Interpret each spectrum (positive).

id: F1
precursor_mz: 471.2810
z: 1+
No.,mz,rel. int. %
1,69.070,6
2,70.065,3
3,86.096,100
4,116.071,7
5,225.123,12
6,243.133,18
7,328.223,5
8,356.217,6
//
C22H39N4O7+; most likely C22H38N4O7 as [M+H]+. No structure assigned. Elutes at 4.7 min.
Assigned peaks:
- m/z 69.070 C5H9+
- m/z 86.096 C5H12N+
- m/z 116.071 C5H10NO2+
- m/z 225.123 C11H17N2O3+
- m/z 243.133 C11H19N2O4+
- m/z 328.223 C16H30N3O4+ (C6H9NO3 lost)
- m/z 356.217 C17H30N3O5+ (C5H9NO2 lost)

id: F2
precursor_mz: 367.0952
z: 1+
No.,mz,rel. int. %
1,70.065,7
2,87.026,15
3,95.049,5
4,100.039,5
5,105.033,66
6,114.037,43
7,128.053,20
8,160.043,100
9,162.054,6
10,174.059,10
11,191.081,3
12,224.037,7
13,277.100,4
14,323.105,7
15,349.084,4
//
C16H19N2O6S+; most likely C16H18N2O6S as [M+H]+. No structure assigned. Elutes at 4.7 min.
Assigned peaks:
- m/z 70.065 C4H8N+
- m/z 87.026 C4H7S+
- m/z 95.049 C6H7O+
- m/z 100.039 C4H6NO2+
- m/z 105.033 C7H5O+
- m/z 114.037 C5H8NS+
- m/z 128.053 C6H10NS+
- m/z 160.043 C6H10NO2S+
- m/z 162.054 C9H8NO2+
- m/z 174.059 C7H12NO2S+ (C9H7NO4 lost)
- m/z 224.037 C10H10NO3S+ (C6H9NO3 lost)
- m/z 277.100 C14H17N2O2S+ (C2H2O4 lost)
- m/z 323.105 C15H19N2O4S+ (CO2 lost)
- m/z 349.084 C16H17N2O5S+ (H2O lost)
Candidates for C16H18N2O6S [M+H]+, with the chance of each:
- CC1(C)SC(C(NC(=O)C(=O)c2ccccc2)C(=O)O)NC1C(=O)O (in silico), p=0.15
- CC1(C)SC(C(=O)C(NC(=O)c2ccccc2)C(=O)O)NC1C(=O)O (in silico), p=0.05
- none of these, p=0.80

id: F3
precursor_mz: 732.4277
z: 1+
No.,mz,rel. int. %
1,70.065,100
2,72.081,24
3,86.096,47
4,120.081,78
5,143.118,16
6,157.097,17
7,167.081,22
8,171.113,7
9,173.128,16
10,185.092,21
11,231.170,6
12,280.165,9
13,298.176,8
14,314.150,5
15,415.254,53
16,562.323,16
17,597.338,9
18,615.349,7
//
C36H58N7O9+; most likely C36H57N7O9 as [M+H]+. No structure assigned. Elutes at 4.7 min.
Assigned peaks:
- m/z 70.065 C4H8N+
- m/z 72.081 C4H10N+
- m/z 86.096 C5H12N+
- m/z 120.081 C8H10N+
- m/z 143.118 C7H15N2O+
- m/z 157.097 C7H13N2O2+
- m/z 167.081 C8H11N2O2+
- m/z 171.113 C8H15N2O2+
- m/z 173.128 C8H17N2O2+
- m/z 185.092 C8H13N2O3+
- m/z 231.170 C11H23N2O3+
- m/z 280.165 C14H22N3O3+
- m/z 298.176 C14H24N3O4+
- m/z 314.150 C17H20N3O3+
- m/z 415.254 C19H35N4O6+
- m/z 562.323 C28H44N5O7+ (C8H14N2O2 lost)
- m/z 597.338 C31H45N6O6+ (C5H13NO3 lost)
- m/z 615.349 C31H47N6O7+ (C5H11NO2 lost)

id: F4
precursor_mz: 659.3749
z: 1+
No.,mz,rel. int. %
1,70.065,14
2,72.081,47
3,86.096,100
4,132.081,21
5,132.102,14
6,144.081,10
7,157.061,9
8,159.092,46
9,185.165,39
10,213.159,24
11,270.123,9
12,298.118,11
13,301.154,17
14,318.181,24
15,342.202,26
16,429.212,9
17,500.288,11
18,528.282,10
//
C33H51N6O8+; most likely C33H50N6O8 as [M+H]+. No structure assigned. Elutes at 4.7 min.
Assigned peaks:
- m/z 70.065 C4H8N+
- m/z 72.081 C4H10N+
- m/z 86.096 C5H12N+
- m/z 132.081 C9H10N+
- m/z 132.102 C6H14NO2+
- m/z 144.081 C10H10N+
- m/z 157.061 C6H9N2O3+
- m/z 159.092 C10H11N2+
- m/z 185.165 C10H21N2O+
- m/z 213.159 C11H21N2O2+
- m/z 270.123 C15H16N3O2+
- m/z 298.118 C16H16N3O3+
- m/z 301.154 C17H21N2O3+
- m/z 318.181 C17H24N3O3+
- m/z 342.202 C16H28N3O5+
- m/z 429.212 C22H29N4O5+
- m/z 528.282 C27H38N5O6+ (C6H13NO2 lost)

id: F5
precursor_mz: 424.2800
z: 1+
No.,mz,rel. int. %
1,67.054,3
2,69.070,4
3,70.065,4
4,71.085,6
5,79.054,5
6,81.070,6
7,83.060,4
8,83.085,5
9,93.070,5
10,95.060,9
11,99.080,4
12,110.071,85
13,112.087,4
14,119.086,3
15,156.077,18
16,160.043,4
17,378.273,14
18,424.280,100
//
C22H38N3O5+; most likely C22H37N3O5 as [M+H]+. No structure assigned. Class: Carboxylic acids and derivatives. Elutes at 4.7 min.
Assigned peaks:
- m/z 69.070 C5H9+
- m/z 70.065 C4H8N+
- m/z 71.085 C5H11+
- m/z 79.054 C6H7+
- m/z 81.070 C6H9+
- m/z 83.060 C4H7N2+
- m/z 83.085 C6H11+
- m/z 93.070 C7H9+
- m/z 95.060 C5H7N2+
- m/z 99.080 C6H11O+
- m/z 110.071 C5H8N3+
- m/z 112.087 C5H10N3+
- m/z 119.086 C9H11+
- m/z 156.077 C6H10N3O2+
- m/z 424.280 C22H38N3O5+ precursor
Candidates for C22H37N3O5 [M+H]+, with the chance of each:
- O=C(O)CCCCCCCCCCCCCCC(=O)NC(Cc1cnc[nH]1)C(=O)O (in silico), p=0.18
- none of these, p=0.82

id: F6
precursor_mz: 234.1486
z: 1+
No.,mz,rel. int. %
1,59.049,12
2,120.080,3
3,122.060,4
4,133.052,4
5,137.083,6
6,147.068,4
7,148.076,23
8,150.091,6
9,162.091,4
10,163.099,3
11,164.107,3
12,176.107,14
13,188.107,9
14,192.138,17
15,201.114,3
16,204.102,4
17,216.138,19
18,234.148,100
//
Ion formula C14H20NO2+; adduct and structure open. Elutes at 4.8 min.
Assigned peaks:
- m/z 59.049 C3H7O+ (C11H13NO lost)
- m/z 120.080 C8H10N+ (C6H10O2 lost)
- m/z 122.060 C7H8NO+ (C7H12O lost)
- m/z 133.052 C8H7NO+•
- m/z 137.083 C8H11NO+•
- m/z 147.068 C9H9NO+•
- m/z 148.076 C9H10NO+ (C5H10O lost)
- m/z 150.091 C9H12NO+ (C5H8O lost)
- m/z 162.091 C10H12NO+ (C4H8O lost)
- m/z 163.099 C10H13NO+•
- m/z 164.107 C10H14NO+ (C4H6O lost)
- m/z 176.107 C11H14NO+ (C3H6O lost)
- m/z 188.107 C12H14NO+ (C2H6O lost)
- m/z 192.138 C12H18NO+ (C2H2O lost)
- m/z 201.114 C13H15NO+•
- m/z 204.102 C12H14NO2+ (C2H6 lost)
- m/z 216.138 C14H18NO+ (H2O lost)
- m/z 234.148 C14H20NO2+ precursor

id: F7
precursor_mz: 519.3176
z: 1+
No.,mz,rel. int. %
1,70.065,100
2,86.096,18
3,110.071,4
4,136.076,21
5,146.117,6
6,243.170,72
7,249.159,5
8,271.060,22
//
Ion formula C27H43N4O6+; adduct and structure open. Class: Polypeptides. Elutes at 4.8 min.
Assigned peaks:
- m/z 70.065 C4H8N+
- m/z 86.096 C5H12N+
- m/z 110.071 C5H8N3+
- m/z 136.076 C8H10NO+
- m/z 146.117 C7H16NO2+
- m/z 243.170 C12H23N2O3+
- m/z 249.159 C14H21N2O2+
- m/z 271.060 C15H11O5+

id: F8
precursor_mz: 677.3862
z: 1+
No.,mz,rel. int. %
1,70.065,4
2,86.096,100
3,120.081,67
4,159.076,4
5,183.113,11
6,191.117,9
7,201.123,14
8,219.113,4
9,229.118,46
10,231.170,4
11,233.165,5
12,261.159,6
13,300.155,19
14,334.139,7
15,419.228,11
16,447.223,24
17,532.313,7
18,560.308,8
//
C33H53N6O9+; most likely C33H52N6O9 as [M+H]+. No structure assigned. Class: Polypeptides. Elutes at 4.8 min.
Assigned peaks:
- m/z 86.096 C5H12N+
- m/z 120.081 C8H10N+
- m/z 159.076 C6H11N2O3+
- m/z 183.113 C9H15N2O2+
- m/z 191.117 C11H15N2O+
- m/z 201.123 C9H17N2O3+
- m/z 219.113 C12H15N2O2+
- m/z 229.118 C10H17N2O4+
- m/z 231.170 C11H23N2O3+
- m/z 233.165 C14H21N2O+
- m/z 261.159 C15H21N2O2+
- m/z 300.155 C13H22N3O5+
- m/z 334.139 C16H20N3O5+
- m/z 447.223 C22H31N4O6+
- m/z 532.313 C27H42N5O6+ (C6H11NO3 lost)
- m/z 560.308 C28H42N5O7+ (C5H11NO2 lost)

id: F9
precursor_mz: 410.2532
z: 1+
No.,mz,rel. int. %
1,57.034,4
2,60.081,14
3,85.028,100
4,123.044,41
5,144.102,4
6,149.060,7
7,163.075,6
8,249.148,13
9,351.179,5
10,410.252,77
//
Lipid: CAR 15:4;O2 (C22H35NO6, [M+H]+). Elutes at 4.8 min.
Assigned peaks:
- m/z 60.081 C3H10N+
- m/z 85.028 C4H5O2+
- m/z 123.044 C7H7O2+
- m/z 149.060 C9H9O2+
- m/z 163.075 C10H11O2+
- m/z 249.148 C15H21O3+ (C7H15NO3 lost)
- m/z 351.179 C19H27O6+ (C3H9N lost)
- m/z 410.252 C22H36NO6+ precursor

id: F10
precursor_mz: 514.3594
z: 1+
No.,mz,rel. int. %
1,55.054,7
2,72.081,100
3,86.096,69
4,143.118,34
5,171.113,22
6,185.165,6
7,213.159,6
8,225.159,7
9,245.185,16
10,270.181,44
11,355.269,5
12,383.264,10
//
C25H48N5O6+; most likely C25H47N5O6 as [M+H]+. No structure assigned. Class: Carboxylic acids and derivatives. Elutes at 4.8 min.
Assigned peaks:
- m/z 55.054 C4H7+
- m/z 72.081 C4H10N+
- m/z 86.096 C5H12N+
- m/z 143.118 C7H15N2O+
- m/z 171.113 C8H15N2O2+
- m/z 185.165 C10H21N2O+
- m/z 213.159 C11H21N2O2+
- m/z 225.159 C12H21N2O2+
- m/z 245.185 C12H25N2O3+
- m/z 270.181 C13H24N3O3+
- m/z 355.269 C18H35N4O3+ (C7H13NO3 lost)
- m/z 383.264 C19H35N4O4+ (C6H13NO2 lost)

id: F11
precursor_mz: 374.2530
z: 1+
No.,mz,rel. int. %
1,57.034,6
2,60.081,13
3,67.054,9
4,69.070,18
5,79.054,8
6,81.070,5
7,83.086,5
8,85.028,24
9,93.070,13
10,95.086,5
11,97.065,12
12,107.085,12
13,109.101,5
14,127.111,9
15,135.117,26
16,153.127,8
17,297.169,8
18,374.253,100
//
Lipid: CAR 12:1;O2 (C19H35NO6, [M+H]+). Elutes at 4.8 min.
Assigned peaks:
- m/z 57.034 C3H5O+
- m/z 60.081 C3H10N+
- m/z 67.054 C5H7+
- m/z 69.070 C5H9+
- m/z 79.054 C6H7+
- m/z 81.070 C6H9+
- m/z 83.086 C6H11+
- m/z 85.028 C4H5O2+
- m/z 93.070 C7H9+
- m/z 95.086 C7H11+
- m/z 97.065 C6H9O+
- m/z 107.085 C8H11+
- m/z 109.101 C8H13+
- m/z 127.111 C8H15O+
- m/z 135.117 C10H15+
- m/z 153.127 C10H17O+
- m/z 297.169 C16H25O5+ (C3H11NO lost)
- m/z 374.253 C19H36NO6+ precursor

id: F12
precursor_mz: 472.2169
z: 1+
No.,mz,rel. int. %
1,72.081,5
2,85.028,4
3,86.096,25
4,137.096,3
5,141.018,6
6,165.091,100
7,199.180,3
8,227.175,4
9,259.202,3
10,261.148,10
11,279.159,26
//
Ion formula C22H34NO10+; adduct and structure open. Class: Organooxygen compounds. Elutes at 4.8 min.
Assigned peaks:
- m/z 141.018 C6H5O4+
- m/z 165.091 C10H13O2+
- m/z 261.148 C16H21O3+
- m/z 279.159 C16H23O4+ (C6H11NO6 lost)

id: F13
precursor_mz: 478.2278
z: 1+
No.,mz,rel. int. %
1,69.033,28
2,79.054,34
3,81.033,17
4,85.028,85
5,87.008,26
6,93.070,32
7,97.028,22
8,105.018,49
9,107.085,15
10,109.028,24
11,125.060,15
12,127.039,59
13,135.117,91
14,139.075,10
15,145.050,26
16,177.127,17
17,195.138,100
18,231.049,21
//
C21H36NO11+; most likely C21H32O11 as [M+NH4]+. No structure assigned. Elutes at 4.8 min.
Assigned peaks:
- m/z 69.033 C4H5O+
- m/z 79.054 C6H7+
- m/z 81.033 C5H5O+
- m/z 85.028 C4H5O2+
- m/z 87.008 C3H3O3+
- m/z 93.070 C7H9+
- m/z 97.028 C5H5O2+
- m/z 105.018 C3H5O4+
- m/z 107.085 C8H11+
- m/z 109.028 C6H5O2+
- m/z 125.060 C7H9O2+
- m/z 127.039 C6H7O3+
- m/z 135.117 C10H15+
- m/z 139.075 C8H11O2+
- m/z 145.050 C6H9O4+
- m/z 177.127 C12H17O+
- m/z 195.138 C12H19O2+
- m/z 231.049 C9H11O7+
Candidates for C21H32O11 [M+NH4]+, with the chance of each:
- CCC=CCC1C(CC(=O)O)CCC1OC1OC(COC(=O)CC(=O)O)C(O)C(O)C1O (in silico), p=0.12
- none of these, p=0.88

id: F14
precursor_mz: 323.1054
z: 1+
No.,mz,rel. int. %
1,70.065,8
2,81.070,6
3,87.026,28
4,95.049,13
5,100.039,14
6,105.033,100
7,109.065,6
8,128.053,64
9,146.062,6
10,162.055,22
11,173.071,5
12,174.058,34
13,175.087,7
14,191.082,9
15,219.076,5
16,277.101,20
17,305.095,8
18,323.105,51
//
C15H19N2O4S+; most likely C15H18N2O4S as [M+H]+. No structure assigned. Elutes at 4.9 min.
Assigned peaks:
- m/z 70.065 C4H8N+
- m/z 81.070 C6H9+
- m/z 87.026 C4H7S+
- m/z 95.049 C6H7O+
- m/z 100.039 C4H6NO2+
- m/z 105.033 C7H5O+
- m/z 109.065 C7H9O+
- m/z 128.053 C6H10NS+ (C9H9NO4 lost)
- m/z 162.055 C9H8NO2+ (C6H11NO2S lost)
- m/z 173.071 C10H9N2O+ (C5H10O3S lost)
- m/z 174.058 C7H12NO2S+ (C8H7NO2 lost)
- m/z 175.087 C10H11N2O+ (C5H8O3S lost)
- m/z 191.082 C10H11N2O2+ (C5H8O2S lost)
- m/z 219.076 C11H11N2O3+ (C4H8OS lost)
- m/z 277.101 C14H17N2O2S+ (CH2O2 lost)
- m/z 305.095 C15H17N2O3S+ (H2O lost)
- m/z 323.105 C15H19N2O4S+ precursor
Candidates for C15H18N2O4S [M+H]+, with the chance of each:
- CC1(C)SC(CNC(=O)C(=O)c2ccccc2)NC1C(=O)O (in silico), p=0.22
- none of these, p=0.78

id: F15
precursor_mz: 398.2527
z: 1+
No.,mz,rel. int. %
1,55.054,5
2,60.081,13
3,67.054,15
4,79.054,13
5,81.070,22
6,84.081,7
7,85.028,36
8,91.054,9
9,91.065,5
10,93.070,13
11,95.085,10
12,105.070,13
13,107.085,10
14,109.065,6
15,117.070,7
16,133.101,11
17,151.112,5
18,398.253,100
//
CAR 14:3;O2, C21H35NO6, [M+H]+; acylcarnitine by its class-specific fragments. Only the carbons, unsaturation and extra oxygens of the chain are known. Elutes at 4.9 min.
Assigned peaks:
- m/z 55.054 C4H7+
- m/z 60.081 C3H10N+
- m/z 67.054 C5H7+
- m/z 79.054 C6H7+
- m/z 81.070 C6H9+
- m/z 84.081 C5H10N+
- m/z 85.028 C4H5O2+
- m/z 91.054 C7H7+
- m/z 93.070 C7H9+
- m/z 95.085 C7H11+
- m/z 105.070 C8H9+
- m/z 107.085 C8H11+
- m/z 109.065 C7H9O+
- m/z 117.070 C9H9+
- m/z 133.101 C10H13+
- m/z 151.112 C10H15O+
- m/z 398.253 C21H36NO6+ precursor

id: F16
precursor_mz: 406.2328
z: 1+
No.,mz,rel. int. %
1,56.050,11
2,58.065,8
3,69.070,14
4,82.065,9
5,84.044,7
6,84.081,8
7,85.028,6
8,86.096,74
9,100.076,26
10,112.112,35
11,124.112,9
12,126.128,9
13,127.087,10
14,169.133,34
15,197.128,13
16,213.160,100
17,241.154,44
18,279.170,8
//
C21H32N3O5+; most likely C21H31N3O5 as [M+H]+. No structure assigned. Elutes at 4.9 min.
Assigned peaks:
- m/z 56.050 C3H6N+
- m/z 58.065 C3H8N+
- m/z 69.070 C5H9+
- m/z 82.065 C5H8N+
- m/z 84.044 C4H6NO+
- m/z 84.081 C5H10N+
- m/z 85.028 C4H5O2+
- m/z 86.096 C5H12N+
- m/z 100.076 C5H10NO+
- m/z 112.112 C7H14N+
- m/z 124.112 C8H14N+
- m/z 126.128 C8H16N+
- m/z 127.087 C6H11N2O+
- m/z 169.133 C9H17N2O+
- m/z 197.128 C10H17N2O2+
- m/z 213.160 C11H21N2O2+ (C10H11NO3 lost)
- m/z 241.154 C12H21N2O3+ (C9H11NO2 lost)
- m/z 279.170 C15H23N2O3+ (C6H9NO2 lost)

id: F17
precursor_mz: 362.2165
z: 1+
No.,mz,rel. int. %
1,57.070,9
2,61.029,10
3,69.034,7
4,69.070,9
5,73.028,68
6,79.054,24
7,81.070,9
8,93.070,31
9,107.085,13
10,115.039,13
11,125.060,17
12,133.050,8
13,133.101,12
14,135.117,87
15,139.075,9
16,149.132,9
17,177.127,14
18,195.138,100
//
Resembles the [M+NH4]+ spectrum of 2-[2-[(Z)-pent-2-enyl]-3-[3,4,5-trihydroxy-6-(hydroxymethyl)oxan-2-yl]oxycyclopentyl]acetic acid (CCC=CCC1C(CC(=O)O)CCC1OC1OC(CO)C(O)C(O)C1O, m/z 392.2279); the precursor differs by -CH2O. That gives C17H28O7 ([M+NH4]+). Treat the relationship as a lead only. Elutes at 4.9 min.
Assigned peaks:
- m/z 57.070 C4H9+
- m/z 61.029 C2H5O2+
- m/z 69.034 C4H5O+
- m/z 69.070 C5H9+
- m/z 79.054 C6H7+
- m/z 81.070 C6H9+
- m/z 93.070 C7H9+
- m/z 107.085 C8H11+
- m/z 115.039 C5H7O3+
- m/z 125.060 C7H9O2+
- m/z 133.101 C10H13+
- m/z 135.117 C10H15+
- m/z 139.075 C8H11O2+
- m/z 149.132 C11H17+
- m/z 177.127 C12H17O+ (C5H15NO6 lost)
- m/z 195.138 C12H19O2+ (C5H13NO5 lost)

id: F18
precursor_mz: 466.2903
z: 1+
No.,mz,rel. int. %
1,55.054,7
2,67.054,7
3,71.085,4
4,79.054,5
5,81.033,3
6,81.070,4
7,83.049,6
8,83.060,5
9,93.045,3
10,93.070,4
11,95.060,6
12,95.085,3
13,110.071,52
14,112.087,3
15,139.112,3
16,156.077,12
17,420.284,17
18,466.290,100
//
Ion formula probably C24H40N3O6+. Elutes at 4.9 min.
Assigned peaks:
- m/z 55.054 C4H7+
- m/z 67.054 C5H7+
- m/z 71.085 C5H11+
- m/z 79.054 C6H7+
- m/z 81.033 C5H5O+
- m/z 81.070 C6H9+
- m/z 83.049 C5H7O+
- m/z 83.060 C4H7N2+
- m/z 93.045 C5H5N2+
- m/z 93.070 C7H9+
- m/z 95.060 C5H7N2+
- m/z 95.085 C7H11+
- m/z 110.071 C5H8N3+
- m/z 112.087 C5H10N3+
- m/z 139.112 C9H15O+
- m/z 156.077 C6H10N3O2+
- m/z 420.284 C23H38N3O4+ (CH2O2 lost)
- m/z 466.290 C24H40N3O6+ precursor

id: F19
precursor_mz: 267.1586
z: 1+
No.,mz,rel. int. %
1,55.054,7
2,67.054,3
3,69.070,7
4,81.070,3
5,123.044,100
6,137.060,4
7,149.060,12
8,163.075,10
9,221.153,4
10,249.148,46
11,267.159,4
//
Ion formula C15H23O4+; adduct and structure open. Elutes at 4.9 min.
Assigned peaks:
- m/z 55.054 C4H7+
- m/z 69.070 C5H9+ (C10H14O4 lost)
- m/z 123.044 C7H7O2+ (C8H16O2 lost)
- m/z 149.060 C9H9O2+ (C6H14O2 lost)
- m/z 163.075 C10H11O2+ (C5H12O2 lost)
- m/z 221.153 C14H21O2+ (CH2O2 lost)
- m/z 249.148 C15H21O3+ (H2O lost)
- m/z 267.159 C15H23O4+ precursor

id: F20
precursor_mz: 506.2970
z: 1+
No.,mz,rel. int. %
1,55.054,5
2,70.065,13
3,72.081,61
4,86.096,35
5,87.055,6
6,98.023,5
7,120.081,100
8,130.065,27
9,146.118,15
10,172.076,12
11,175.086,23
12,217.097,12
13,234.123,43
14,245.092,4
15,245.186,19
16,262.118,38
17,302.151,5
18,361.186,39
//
C25H40N5O6+; most likely C25H39N5O6 as [M+H]+. No structure assigned. Class: Polypeptides. Elutes at 4.9 min.
Assigned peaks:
- m/z 55.054 C4H7+
- m/z 70.065 C4H8N+
- m/z 72.081 C4H10N+
- m/z 86.096 C5H12N+
- m/z 87.055 C3H7N2O+
- m/z 98.023 C4H4NO2+
- m/z 120.081 C8H10N+
- m/z 130.065 C9H8N+
- m/z 146.118 C7H16NO2+
- m/z 172.076 C11H10NO+
- m/z 175.086 C10H11N2O+
- m/z 217.097 C12H13N2O2+
- m/z 234.123 C12H16N3O2+
- m/z 245.092 C13H13N2O3+
- m/z 245.186 C12H25N2O3+
- m/z 262.118 C13H16N3O3+
- m/z 361.186 C18H25N4O4+ (C7H15NO2 lost)

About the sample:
Source: Mus musculus
Instrument: Q Exactive
Extract: 70% methanol
Material: cecum
Project: BAAT knockout mouse metabolome
